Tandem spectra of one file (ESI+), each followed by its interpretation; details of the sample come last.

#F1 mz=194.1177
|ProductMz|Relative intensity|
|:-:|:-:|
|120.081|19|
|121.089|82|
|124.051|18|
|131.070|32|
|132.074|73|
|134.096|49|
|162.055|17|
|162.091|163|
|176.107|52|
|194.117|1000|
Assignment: Ion formula C11H16NO2+; adduct and structure open. Confidence 0.99. Elutes at 0.6 min.
Fragment ions: 120.081 C8H10N+ (loss of C3H6O2); 121.089 C8H11N+•; 134.096 C9H12N+ (loss of C2H4O2); 162.091 C10H12NO+ (loss of CH4O); 176.107 C11H14NO+ (loss of H2O); 194.117 C11H16NO2+ (precursor)

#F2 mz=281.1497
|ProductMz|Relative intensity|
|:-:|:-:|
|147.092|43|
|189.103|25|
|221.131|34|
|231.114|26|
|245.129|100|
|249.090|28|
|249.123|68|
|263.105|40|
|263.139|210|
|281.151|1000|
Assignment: Ion formula C14H21N2O4+; adduct and structure open. Confidence 0.99. Elutes at 0.7 min.
Fragment ions: 147.092 C9H11N2+; 189.103 C11H13N2O+ (loss of C3H8O3); 231.114 C13H15N2O2+ (loss of CH6O2); 245.129 C14H17N2O2+ (loss of 2 H2O); 249.123 C13H17N2O3+ (loss of CH4O); 263.139 C14H19N2O3+ (loss of H2O); 281.151 C14H21N2O4+ (precursor)

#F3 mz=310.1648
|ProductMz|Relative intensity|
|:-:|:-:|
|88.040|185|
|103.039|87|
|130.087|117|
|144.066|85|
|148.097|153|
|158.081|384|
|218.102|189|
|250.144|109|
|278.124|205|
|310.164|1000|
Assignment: Ion formula C16H24NO5+; adduct and structure open. Confidence 0.97. Elutes at 0.7 min.
Fragment ions: 88.040 C3H6NO2+; 103.039 C4H7O3+; 130.087 C6H12NO2+; 144.066 C6H10NO3+; 148.097 C6H14NO3+; 158.081 C7H12NO3+; 218.102 C9H16NO5+ (loss of C7H8); 250.144 C14H20NO3+ (loss of C2H4O2); 310.164 C16H24NO5+ (precursor)

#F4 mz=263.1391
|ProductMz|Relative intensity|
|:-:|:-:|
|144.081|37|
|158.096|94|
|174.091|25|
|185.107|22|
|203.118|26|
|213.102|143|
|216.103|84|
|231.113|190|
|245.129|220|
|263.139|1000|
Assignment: Ion formula C14H19N2O3+; adduct and structure open. Confidence 1.00. Elutes at 0.7 min.
Fragment ions: 144.081 C10H10N+; 158.096 C11H12N+; 174.091 C11H12NO+ (loss of C3H7NO2); 185.107 C12H13N2+ (loss of C2H6O3); 203.118 C12H15N2O+ (loss of C2H4O2); 213.102 C13H13N2O+ (loss of CH6O2); 216.103 C13H14NO2+ (loss of CH5NO); 231.113 C13H15N2O2+ (loss of CH4O); 245.129 C14H17N2O2+ (loss of H2O); 263.139 C14H19N2O3+ (precursor)

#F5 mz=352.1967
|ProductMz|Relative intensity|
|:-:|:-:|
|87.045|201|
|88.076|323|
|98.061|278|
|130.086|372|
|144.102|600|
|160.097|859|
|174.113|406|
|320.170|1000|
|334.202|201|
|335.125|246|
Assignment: C15H30NO8+; most likely C15H29NO8 as [M+H]+. No structure assigned. Class: Organooxygen compounds. Confidence 0.95. Elutes at 0.7 min.
Fragment ions: 87.045 C4H7O2+; 88.076 C4H10NO+; 98.061 C5H8NO+; 130.086 C6H12NO2+; 144.102 C7H14NO2+; 160.097 C7H14NO3+; 174.113 C8H16NO3+; 320.170 C14H26NO7+ (loss of CH4O)

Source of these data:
Source given for the study: environmental samples
Acquired on: Q Exactive
Run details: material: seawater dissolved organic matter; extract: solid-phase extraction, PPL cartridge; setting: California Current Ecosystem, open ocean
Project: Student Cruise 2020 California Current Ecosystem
Keywords: DOM, Ocean, CCE
